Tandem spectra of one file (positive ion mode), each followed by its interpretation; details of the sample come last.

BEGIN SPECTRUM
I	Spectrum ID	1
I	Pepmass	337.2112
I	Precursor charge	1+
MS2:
81.070/5 (C6H9+)
88.039/7 (C3H6NO2+)
99.044/7 (C5H7O2+)
105.070/6 (C8H9+)
119.085/5 (C9H11+)
133.101/15 (C10H13+)
159.117/5 (C12H15+)
161.132/23 (C12H17+)
255.137/6 (C17H19O2+)
273.148/10 (C17H21O3+)
275.175/100 (C16H23N2O2+)
293.185/8 (C16H25N2O3+)
319.201/43 (C18H27N2O3+)
337.211/39 (C18H29N2O4+ precursor)
END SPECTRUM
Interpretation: Likely formula C18H28N2O4 ([M+H]+, ion C18H29N2O4+). Observed at 2.8 min.

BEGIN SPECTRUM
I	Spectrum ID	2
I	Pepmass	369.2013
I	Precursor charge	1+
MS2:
81.070/28 (C6H9+)
88.039/36 (C3H6NO2+)
106.050/14 (C3H8NO3+)
157.101/10 (C12H13+)
159.117/55 (C12H15+)
184.096/13 (C9H14NO3+)
200.107/7 (C13H14NO+)
202.122/43 (C13H16NO+)
219.149/7 (C13H19N2O+)
245.128/21
264.159/13 (C15H22NO3+)
289.154/8 (C16H21N2O3+)
307.164/100 (C16H23N2O4+)
369.199/16 (C18H29N2O6+ precursor)
END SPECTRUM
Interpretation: Likely formula C18H28N2O6 ([M+H]+, ion C18H29N2O6+). Observed at 2.7 min.

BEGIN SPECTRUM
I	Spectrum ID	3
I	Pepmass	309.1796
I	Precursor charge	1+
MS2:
81.070/3
88.039/7 (C3H6NO2+)
91.054/3
105.070/4
119.085/5 (C9H11+)
133.101/8 (C10H13+)
147.117/7 (C11H15+)
159.117/7 (C12H15+)
161.132/16 (C12H17+)
204.138/100 (C13H18NO+)
265.154/4 (C14H21N2O3+)
265.190/5 (C15H25N2O2+)
291.169/15 (C16H23N2O3+)
309.180/38 (C16H25N2O4+ precursor)
END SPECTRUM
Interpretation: Formula only (level 4): ion C16H25N2O4+; adduct uncertain. Observed at 2.9 min.

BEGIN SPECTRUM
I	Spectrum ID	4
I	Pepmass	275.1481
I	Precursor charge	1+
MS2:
89.060/82 (C4H9O2+)
113.059/100 (C6H9O2+)
115.075/8 (C6H11O2+)
133.086/52 (C6H13O3+)
143.070/3
169.085/2
187.096/18 (C9H15O4+)
231.123/3
275.148/68 (C13H23O6+ precursor)
END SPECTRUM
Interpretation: Composition C13H23O6+; not identified further. Observed at 3.0 min.

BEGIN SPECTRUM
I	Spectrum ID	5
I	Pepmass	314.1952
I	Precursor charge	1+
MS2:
86.096/50 (C5H12N+)
109.101/96 (C8H13+)
132.066/3
132.102/100 (C6H14NO2+)
137.096/25 (C9H13O+)
155.106/50 (C9H15O2+)
182.117/8 (C10H16NO2+)
183.101/11 (C10H15O3+)
194.117/3
250.180/47 (C15H24NO2+)
268.190/18 (C15H26NO3+)
278.174/4 (C16H24NO3+)
296.185/50 (C16H26NO4+)
314.196/13 (C16H28NO5+ precursor)
END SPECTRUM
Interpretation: Likely formula C16H27NO5 ([M+H]+, ion C16H28NO5+). Class: Carboxylic acids and derivatives. Observed at 2.9 min.

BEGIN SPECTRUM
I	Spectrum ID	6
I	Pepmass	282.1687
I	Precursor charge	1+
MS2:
79.054/11 (C6H7+)
81.070/41 (C6H9+)
91.054/17 (C7H7+)
117.070/25 (C9H9+)
131.085/22 (C10H11+)
133.101/12 (C10H13+)
149.132/17 (C11H17+)
159.117/100 (C12H15+)
175.111/14 (C12H15O+)
177.127/44 (C12H17O+)
202.122/81 (C13H16NO+)
220.133/89 (C13H18NO2+)
264.159/33 (C15H22NO3+)
282.169/78 (C15H24NO4+ precursor)
END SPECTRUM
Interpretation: Composition C15H24NO4+; not identified further. Observed at 2.9 min.

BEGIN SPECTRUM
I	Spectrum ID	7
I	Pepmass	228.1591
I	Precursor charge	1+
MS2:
81.070/6 (C6H9+)
84.081/20 (C5H10N+)
88.039/7 (C3H6NO2+)
96.044/12 (C5H6NO+)
97.101/30 (C7H13+)
110.060/13 (C6H8NO+)
123.117/20 (C9H15+)
128.070/17 (C6H10NO2+)
140.143/43 (C9H18N+)
142.086/13 (C7H12NO2+)
166.122/84 (C10H16NO+)
184.133/100 (C10H18NO2+)
210.148/8 (C12H20NO2+)
228.159/81 (C12H22NO3+ precursor)
END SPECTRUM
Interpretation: Composition C12H22NO3+; not identified further. Observed at 2.8 min.

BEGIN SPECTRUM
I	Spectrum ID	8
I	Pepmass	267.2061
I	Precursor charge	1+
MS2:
79.054/2 (C6H7+)
81.070/6 (C6H9+)
91.054/2 (C7H7+)
102.055/9 (C4H8NO2+)
105.070/4 (C8H9+)
119.085/4 (C9H11+)
128.070/8 (C6H10NO2+)
133.101/7 (C10H13+)
147.117/1 (C11H15+)
161.132/30 (C12H17+)
204.138/2 (C13H18NO+)
221.165/14 (C13H21N2O+)
250.180/4 (C15H24NO2+)
267.206/100 (C15H27N2O2+ precursor)
END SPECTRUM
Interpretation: Composition C15H27N2O2+; not identified further. Observed at 2.6 min.

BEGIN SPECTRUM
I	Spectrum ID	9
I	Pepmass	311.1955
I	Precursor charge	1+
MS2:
79.054/3
81.070/5 (C6H9+)
88.039/7 (C3H6NO2+)
105.070/7 (C8H9+)
119.085/5 (C9H11+)
124.075/4
133.101/12 (C10H13+)
159.117/4
161.132/58 (C12H17+)
204.138/6 (C13H18NO+)
249.159/100 (C14H21N2O2+)
267.170/8 (C14H23N2O3+)
293.185/55 (C16H25N2O3+)
311.195/32 (C16H27N2O4+ precursor)
END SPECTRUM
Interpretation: Likely formula C16H26N2O4 ([M+H]+, ion C16H27N2O4+). Observed at 2.6 min.

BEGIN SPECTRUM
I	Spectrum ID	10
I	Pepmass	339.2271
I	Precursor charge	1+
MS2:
81.070/2 (C6H9+)
90.055/2 (C3H8NO2+)
102.055/3 (C4H8NO2+)
105.070/2
119.085/2
133.101/3 (C10H13+)
147.117/1
161.132/7 (C12H17+)
190.159/3 (C13H20N+)
233.164/16 (C14H21N2O+)
275.174/5 (C16H23N2O2+)
279.206/20 (C16H27N2O2+)
293.185/49 (C16H25N2O3+)
339.227/100 (C18H31N2O4+ precursor)
END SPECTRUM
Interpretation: Likely formula C18H30N2O4 ([M+H]+, ion C18H31N2O4+). Observed at 2.7 min.

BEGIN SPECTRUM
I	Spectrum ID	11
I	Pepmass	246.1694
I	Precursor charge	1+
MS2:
81.070/12 (C6H9+)
97.101/29 (C7H13+)
98.096/10 (C6H12N+)
113.059/3
114.128/11 (C7H16N+)
123.117/30 (C9H15+)
140.107/37 (C8H14NO+)
140.143/6 (C9H18N+)
142.086/4
156.138/3
158.154/5 (C9H20NO+)
184.133/100 (C10H18NO2+)
202.143/6 (C10H20NO3+)
228.159/6 (C12H22NO3+)
END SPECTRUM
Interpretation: Composition C12H24NO4+; not identified further. Class: Carboxylic acids and derivatives. Observed at 2.7 min.

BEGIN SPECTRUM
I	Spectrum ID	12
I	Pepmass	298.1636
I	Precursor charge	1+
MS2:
109.101/35 (C8H13+)
116.070/57 (C5H10NO2+)
137.096/11 (C9H13O+)
155.106/15 (C9H15O2+)
183.101/2
252.159/41 (C14H22NO3+)
280.153/100 (C15H22NO4+)
298.164/27 (C15H24NO5+ precursor)
END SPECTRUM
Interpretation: Likely formula C15H23NO5 ([M+H]+, ion C15H24NO5+). Class: Carboxylic acids and derivatives. Observed at 2.7 min.
Ranked candidates for C15H23NO5 [M+H]+: CC1(C(=O)N2CCCC2C(=O)O)CCC(C(=O)O)C1(C)C, p=15% | CC1(C(=O)O)CCC(C(=O)N2CCCC2C(=O)O)C1(C)C (in silico), p=13% | none of these, p=72%

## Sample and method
Source: Homo sapiens
Acquired on: Q Exactive
Run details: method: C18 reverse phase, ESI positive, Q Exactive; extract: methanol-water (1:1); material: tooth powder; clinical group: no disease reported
Title: phase2 1000 teeth
Repository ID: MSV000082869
